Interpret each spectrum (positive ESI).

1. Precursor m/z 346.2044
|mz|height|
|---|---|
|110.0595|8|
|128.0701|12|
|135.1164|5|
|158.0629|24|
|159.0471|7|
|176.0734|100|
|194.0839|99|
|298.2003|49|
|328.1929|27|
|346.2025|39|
Tentative composition C17H32NO4S+. (p = 0.87). RT 7.2 min.
Annotated peaks: 110.0595 C6H8NO+; 128.0701 C6H10NO2+; 135.1164 C10H15+; 158.0629 C7H12NOS+; 159.0471 C7H11O2S+; 176.0734 C7H14NO2S+; 194.0839 C7H16NO3S+; 298.2003 C16H28NO4+; 328.1929 C17H30NO3S+; 346.2025 precursor

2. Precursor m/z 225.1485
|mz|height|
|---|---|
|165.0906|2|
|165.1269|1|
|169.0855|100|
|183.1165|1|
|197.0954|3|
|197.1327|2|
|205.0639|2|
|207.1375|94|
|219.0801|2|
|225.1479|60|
Ion C13H21O3+, likely [M+H]+ of C13H20O3; structure open. (p = 0.97). RT 7.2 min.
Annotated peaks: 169.0855 C9H13O3+; 207.1375 C13H19O2+; 225.1479 precursor

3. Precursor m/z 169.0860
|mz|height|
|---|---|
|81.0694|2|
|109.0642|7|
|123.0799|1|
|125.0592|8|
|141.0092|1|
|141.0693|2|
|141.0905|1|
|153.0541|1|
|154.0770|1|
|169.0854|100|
Ion formula C9H13O3+; adduct and structure open. (p = 0.99). RT 7.2 min.
Annotated peaks: 81.0694 C6H9+; 109.0642 C7H9O+; 123.0799 C8H11O+; 125.0592 C7H9O2+; 141.0905 C8H13O2+; 153.0541 C8H9O3+; 169.0854 precursor

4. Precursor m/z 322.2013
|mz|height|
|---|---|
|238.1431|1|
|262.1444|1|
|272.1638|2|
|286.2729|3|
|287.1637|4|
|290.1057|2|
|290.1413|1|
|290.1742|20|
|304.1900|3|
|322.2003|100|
Ion formula C18H28NO4+; adduct and structure open. (p = 0.95). RT 7.3 min.
Annotated peaks: 238.1431 C13H20NO3+; 272.1638 C17H22NO2+; 287.1637 C18H23O3+; 290.1742 C17H24NO3+; 304.1900 C18H26NO3+; 322.2003 precursor

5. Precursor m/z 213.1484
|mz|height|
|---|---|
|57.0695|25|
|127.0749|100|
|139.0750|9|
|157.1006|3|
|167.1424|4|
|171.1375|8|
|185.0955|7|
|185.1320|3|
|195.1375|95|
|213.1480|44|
Ion formula C12H21O3+; adduct and structure open. (p = 1.00). RT 7.6 min.
Annotated peaks: 57.0695 C4H9+; 127.0749 C7H11O2+; 139.0750 C8H11O2+; 171.1375 C10H19O2+; 195.1375 C12H19O2+; 213.1480 precursor

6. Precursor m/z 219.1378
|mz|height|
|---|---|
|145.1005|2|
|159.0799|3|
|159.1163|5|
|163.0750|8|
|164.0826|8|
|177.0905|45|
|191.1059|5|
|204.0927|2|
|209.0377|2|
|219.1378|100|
Ion formula C14H19O2+; adduct and structure open. (p = 0.99). RT 7.6 min.
Annotated peaks: 145.1005 C11H13+; 159.0799 C11H11O+; 159.1163 C12H15+; 163.0750 C10H11O2+; 164.0826 C10H12O2+•; 177.0905 C11H13O2+; 191.1059 C12H15O2+; 219.1378 precursor
Ranked candidates for C14H18O2 [M+H]+: 0.12 2,2,7,7-tetramethyl-3,6-dihydrofuro[3,2-g][1]benzofuran, CC1(C)Cc2ccc3c(c2O1)OC(C)(C)C3; 0.05 3,8-dimethyl-2,3,4,7,8,9-hexahydropyrano[2,3-g]chromene, CC1COc2cc3c(cc2C1)OCC(C)C3; 0.04 2,2-dimethyl-7-(2-methylprop-2-enoxy)-3H-1-benzofuran, C=C(C)COc1cccc2c1OC(C)(C)C2; 0.79 none of these

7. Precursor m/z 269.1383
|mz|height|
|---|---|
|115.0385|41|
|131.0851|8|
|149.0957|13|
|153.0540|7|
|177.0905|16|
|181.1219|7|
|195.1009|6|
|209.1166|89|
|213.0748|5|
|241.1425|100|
Ion formula C14H21O5+; adduct and structure open. (p = 0.99). RT 7.7 min.
Annotated peaks: 115.0385 C5H7O3+; 131.0851 C10H11+; 149.0957 C10H13O+; 153.0540 C8H9O3+; 177.0905 C11H13O2+; 181.1219 C11H17O2+; 195.1009 C11H15O3+; 209.1166 C12H17O3+; 213.0748 C10H13O5+; 241.1425 C13H21O4+

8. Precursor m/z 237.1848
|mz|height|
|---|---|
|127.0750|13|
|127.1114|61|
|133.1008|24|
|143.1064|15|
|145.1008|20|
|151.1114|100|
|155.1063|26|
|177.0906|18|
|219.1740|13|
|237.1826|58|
Ion formula C15H25O2+; adduct and structure open. (p = 1.00). RT 7.8 min.
Annotated peaks: 127.0750 C7H11O2+; 127.1114 C8H15O+; 133.1008 C10H13+; 143.1064 C8H15O2+; 151.1114 C10H15O+; 155.1063 C9H15O2+; 219.1740 C15H23O+; 237.1826 precursor

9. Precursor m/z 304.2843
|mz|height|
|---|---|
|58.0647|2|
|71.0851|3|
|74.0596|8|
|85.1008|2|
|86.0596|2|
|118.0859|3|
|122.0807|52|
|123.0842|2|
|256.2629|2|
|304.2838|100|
Ion formula C17H38NO3+; adduct and structure open. (p = 0.96). RT 7.8 min.
Annotated peaks: 71.0851 C5H11+; 74.0596 C3H8NO+; 85.1008 C6H13+; 86.0596 C4H8NO+; 118.0859 C5H12NO2+; 122.0807 C4H12NO3+; 256.2629 C16H34NO+; 304.2838 precursor

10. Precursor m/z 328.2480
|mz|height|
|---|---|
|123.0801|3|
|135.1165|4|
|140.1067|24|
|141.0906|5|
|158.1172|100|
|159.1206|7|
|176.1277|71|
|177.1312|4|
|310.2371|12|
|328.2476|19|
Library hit: CC(C)CC1NC(=O)CCCCCCCC(C)OC(=O)CC1O; C18H33NO4; [M+H]+. RT 7.8 min.
Annotated peaks: 123.0801 C8H11O+; 135.1165 C10H15+; 140.1067 C8H14NO+; 158.1172 C8H16NO2+; 176.1277 C8H18NO3+; 310.2371 C18H32NO3+; 328.2476 precursor

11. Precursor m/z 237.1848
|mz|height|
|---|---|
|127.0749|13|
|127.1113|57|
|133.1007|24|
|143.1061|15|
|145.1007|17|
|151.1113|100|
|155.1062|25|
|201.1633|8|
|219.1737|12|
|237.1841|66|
Ion formula C15H25O2+; adduct and structure open. (p = 1.00). RT 7.9 min.
Annotated peaks: 127.0749 C7H11O2+; 127.1113 C8H15O+; 133.1007 C10H13+; 143.1061 C8H15O2+; 151.1113 C10H15O+; 155.1062 C9H15O2+; 201.1633 C15H21+; 219.1737 C15H23O+; 237.1841 precursor

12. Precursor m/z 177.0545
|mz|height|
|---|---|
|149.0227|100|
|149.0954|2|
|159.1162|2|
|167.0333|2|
Ion formula C10H9O3+; adduct and structure open. (p = 0.98). RT 8.0 min.
Annotated peaks: 149.0227 C8H5O3+
Ranked candidates for C10H10O4 [M+H-H2O]+: 0.30 Monoethyl phthalate, CCOC(=O)c1ccccc1C(=O)O; 0.70 none of these

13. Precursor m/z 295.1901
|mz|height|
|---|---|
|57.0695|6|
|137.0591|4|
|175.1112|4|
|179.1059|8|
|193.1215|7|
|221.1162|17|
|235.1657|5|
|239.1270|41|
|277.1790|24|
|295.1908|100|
Ion C17H27O4+, likely [M+H]+ of C17H26O4; structure open. (p = 0.89). RT 8.0 min.
Annotated peaks: 57.0695 C4H9+; 137.0591 C8H9O2+; 175.1112 C12H15O+; 179.1059 C11H15O2+; 193.1215 C12H17O2+; 221.1162 C13H17O3+; 239.1270 C13H19O4+; 277.1790 C17H25O3+; 295.1908 precursor
Ranked candidates for C17H26O4 [M+H]+: 0.20 CC(C)(C)C1=CC(O)(CCC(=O)O)C=C(C(C)(C)C)C1=O; 0.80 none of these

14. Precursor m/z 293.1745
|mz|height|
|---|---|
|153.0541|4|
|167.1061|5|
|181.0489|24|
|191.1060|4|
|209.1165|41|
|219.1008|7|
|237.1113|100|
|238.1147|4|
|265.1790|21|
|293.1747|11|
Ion C17H25O4+, likely [M+H]+ of C17H24O4; structure open. (p = 0.82). RT 8.1 min.
Annotated peaks: 167.1061 C10H15O2+; 181.0489 C9H9O4+; 191.1060 C12H15O2+; 209.1165 C12H17O3+; 219.1008 C13H15O3+; 237.1113 C13H17O4+; 265.1790 C16H25O3+; 293.1747 precursor

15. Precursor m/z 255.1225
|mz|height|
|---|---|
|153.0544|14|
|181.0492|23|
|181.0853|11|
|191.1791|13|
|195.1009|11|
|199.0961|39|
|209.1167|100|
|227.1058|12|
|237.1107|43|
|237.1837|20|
Ion C13H19O5+, likely [M+H]+ of C13H18O5; structure open. (p = 0.90). RT 8.1 min.
Annotated peaks: 153.0544 C8H9O3+; 181.0492 C9H9O4+; 181.0853 C10H13O3+; 195.1009 C11H15O3+; 199.0961 C10H15O4+; 209.1167 C12H17O3+; 237.1107 C13H17O4+

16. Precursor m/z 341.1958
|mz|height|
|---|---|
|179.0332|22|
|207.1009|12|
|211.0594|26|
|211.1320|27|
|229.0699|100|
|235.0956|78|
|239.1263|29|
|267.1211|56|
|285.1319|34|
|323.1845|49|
Ion formula C18H29O6+; adduct and structure open. (p = 0.97). RT 8.2 min.
Annotated peaks: 179.0332 C9H7O4+; 207.1009 C12H15O3+; 211.0594 C10H11O5+; 211.1320 C12H19O3+; 229.0699 C10H13O6+; 239.1263 C13H19O4+; 267.1211 C14H19O5+; 285.1319 C14H21O6+; 323.1845 C18H27O5+

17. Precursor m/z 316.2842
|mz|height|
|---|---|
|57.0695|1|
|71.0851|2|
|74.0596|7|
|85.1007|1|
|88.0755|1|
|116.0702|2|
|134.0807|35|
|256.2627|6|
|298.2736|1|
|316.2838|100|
Ion C18H38NO3+, likely [M+H]+ of C18H37NO3; structure open. (p = 0.74). RT 8.3 min.
Annotated peaks: 71.0851 C5H11+; 74.0596 C3H8NO+; 85.1007 C6H13+; 116.0702 C5H10NO2+; 134.0807 C5H12NO3+; 256.2627 C16H34NO+; 316.2838 precursor

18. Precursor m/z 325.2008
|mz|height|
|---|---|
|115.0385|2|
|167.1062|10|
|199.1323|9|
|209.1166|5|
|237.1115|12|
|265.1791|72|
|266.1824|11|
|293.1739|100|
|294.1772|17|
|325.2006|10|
Ion C18H29O5+, likely [M+H]+ of C18H28O5; structure open. (p = 0.90). RT 8.4 min.
Annotated peaks: 167.1062 C10H15O2+; 199.1323 C11H19O3+; 209.1166 C12H17O3+; 237.1115 C13H17O4+; 265.1791 C16H25O3+; 293.1739 C17H25O4+; 325.2006 precursor

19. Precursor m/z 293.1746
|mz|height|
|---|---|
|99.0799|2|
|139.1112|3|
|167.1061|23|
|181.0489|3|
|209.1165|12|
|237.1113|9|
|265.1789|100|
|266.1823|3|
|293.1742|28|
Ion formula C17H25O4+; adduct and structure open. (p = 0.99). RT 8.4 min.
Annotated peaks: 167.1061 C10H15O2+; 209.1165 C12H17O3+; 237.1113 C13H17O4+; 265.1789 C16H25O3+; 293.1742 precursor

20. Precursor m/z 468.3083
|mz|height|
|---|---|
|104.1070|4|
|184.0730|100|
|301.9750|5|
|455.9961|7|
Ion formula C22H47NO7P+; adduct and structure open. Class: Glycerophospholipids. (p = 1.00). RT 8.5 min.
Annotated peaks: 184.0730 C5H15NO4P+

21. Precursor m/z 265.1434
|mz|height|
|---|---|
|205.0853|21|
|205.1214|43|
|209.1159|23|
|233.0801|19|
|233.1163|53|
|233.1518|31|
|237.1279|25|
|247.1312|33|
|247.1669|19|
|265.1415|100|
Ion formula C15H21O4+; adduct and structure open. (p = 0.99). RT 8.5 min.
Annotated peaks: 205.0853 C12H13O3+; 205.1214 C13H17O2+; 209.1159 C12H17O3+; 233.1163 C14H17O3+; 247.1312 C15H19O3+; 265.1415 precursor

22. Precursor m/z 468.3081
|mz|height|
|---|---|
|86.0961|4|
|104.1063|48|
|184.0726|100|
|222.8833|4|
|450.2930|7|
Lipid: LPC 14:0 (C22H46NO7P, [M+H]+). RT 8.6 min.
Annotated peaks: 104.1063 C5H14NO+; 184.0726 C5H15NO4P+

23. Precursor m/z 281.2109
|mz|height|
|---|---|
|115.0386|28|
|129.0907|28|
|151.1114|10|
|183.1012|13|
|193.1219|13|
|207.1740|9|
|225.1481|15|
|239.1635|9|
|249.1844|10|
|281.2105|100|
Ion formula C17H29O3+; adduct and structure open. (p = 0.98). RT 8.7 min.
Annotated peaks: 115.0386 C5H7O3+; 129.0907 C7H13O2+; 151.1114 C10H15O+; 183.1012 C10H15O3+; 193.1219 C12H17O2+; 207.1740 C14H23O+; 225.1481 C13H21O3+; 239.1635 C14H23O3+; 249.1844 C16H25O2+; 281.2105 precursor

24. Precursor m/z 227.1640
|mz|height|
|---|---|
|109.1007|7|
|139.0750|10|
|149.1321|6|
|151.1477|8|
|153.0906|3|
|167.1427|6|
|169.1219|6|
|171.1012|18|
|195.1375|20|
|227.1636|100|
Ion formula C13H23O3+; adduct and structure open. (p = 1.00). RT 8.7 min.
Annotated peaks: 109.1007 C8H13+; 139.0750 C8H11O2+; 149.1321 C11H17+; 151.1477 C11H19+; 153.0906 C9H13O2+; 167.1427 C11H19O+; 169.1219 C10H17O2+; 171.1012 C9H15O3+; 195.1375 C12H19O2+; 227.1636 precursor

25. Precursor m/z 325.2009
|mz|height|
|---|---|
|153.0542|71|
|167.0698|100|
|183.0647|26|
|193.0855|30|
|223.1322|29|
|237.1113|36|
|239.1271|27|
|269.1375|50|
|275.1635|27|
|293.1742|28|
Ion formula C18H29O5+; adduct and structure open. (p = 0.99). RT 8.8 min.
Annotated peaks: 153.0542 C8H9O3+; 167.0698 C9H11O3+; 183.0647 C9H11O4+; 193.0855 C11H13O3+; 223.1322 C13H19O3+; 237.1113 C13H17O4+; 239.1271 C13H19O4+; 269.1375 C14H21O5+; 275.1635 C17H23O3+; 293.1742 C17H25O4+

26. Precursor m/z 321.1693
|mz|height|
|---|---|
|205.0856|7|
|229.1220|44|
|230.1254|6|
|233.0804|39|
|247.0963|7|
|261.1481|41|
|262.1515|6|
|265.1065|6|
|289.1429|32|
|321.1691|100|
Ion C18H25O5+, likely [M+H]+ of C18H24O5; structure open. (p = 0.84). RT 8.8 min.
Annotated peaks: 205.0856 C12H13O3+; 229.1220 C15H17O2+; 233.0804 C13H13O4+; 247.0963 C14H15O4+; 261.1481 C16H21O3+; 265.1065 C14H17O5+; 289.1429 C17H21O4+; 321.1691 precursor

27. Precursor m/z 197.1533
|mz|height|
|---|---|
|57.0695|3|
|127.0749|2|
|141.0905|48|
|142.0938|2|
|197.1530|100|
Ion C12H21O2+, likely [M+H]+ of C12H20O2; structure open. (p = 0.96). RT 8.8 min.
Annotated peaks: 57.0695 C4H9+; 141.0905 C8H13O2+; 197.1530 precursor
Ranked candidates for C12H20O2 [M+H]+: 0.12 2-tert-butyl-5,5-dimethylcyclohexane-1,3-dione, CC1(C)CC(=O)C(C(C)(C)C)C(=O)C1; 0.88 none of these

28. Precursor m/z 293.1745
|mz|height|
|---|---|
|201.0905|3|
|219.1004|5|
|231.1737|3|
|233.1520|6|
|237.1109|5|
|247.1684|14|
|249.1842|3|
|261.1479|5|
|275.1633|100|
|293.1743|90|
Ion formula C17H25O4+; adduct and structure open. (p = 0.99). RT 8.9 min.
Annotated peaks: 219.1004 C13H15O3+; 233.1520 C15H21O2+; 237.1109 C13H17O4+; 247.1684 C16H23O2+; 261.1479 C16H21O3+; 275.1633 C17H23O3+; 293.1743 precursor

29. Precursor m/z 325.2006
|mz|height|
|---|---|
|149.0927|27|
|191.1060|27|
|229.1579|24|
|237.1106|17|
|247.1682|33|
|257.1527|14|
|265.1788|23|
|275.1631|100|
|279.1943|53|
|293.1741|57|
Ion C18H29O5+, likely [M+H]+ of C18H28O5; structure open. (p = 0.92). RT 9.0 min.
Annotated peaks: 191.1060 C12H15O2+; 229.1579 C16H21O+; 237.1106 C13H17O4+; 247.1682 C16H23O2+; 257.1527 C17H21O2+; 265.1788 C16H25O3+; 275.1631 C17H23O3+; 279.1943 C17H27O3+; 293.1741 C17H25O4+

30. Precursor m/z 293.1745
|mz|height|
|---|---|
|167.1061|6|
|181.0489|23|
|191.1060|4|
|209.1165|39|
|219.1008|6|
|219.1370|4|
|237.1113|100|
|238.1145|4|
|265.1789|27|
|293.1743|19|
Ion formula C17H25O4+; adduct and structure open. (p = 0.99). RT 9.0 min.
Annotated peaks: 167.1061 C10H15O2+; 181.0489 C9H9O4+; 191.1060 C12H15O2+; 209.1165 C12H17O3+; 219.1008 C13H15O3+; 219.1370 C14H19O2+; 237.1113 C13H17O4+; 265.1789 C16H25O3+; 293.1743 precursor

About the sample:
Source given for the study: environmental samples
Instrument: LTQ Orbitrap Elite
Sample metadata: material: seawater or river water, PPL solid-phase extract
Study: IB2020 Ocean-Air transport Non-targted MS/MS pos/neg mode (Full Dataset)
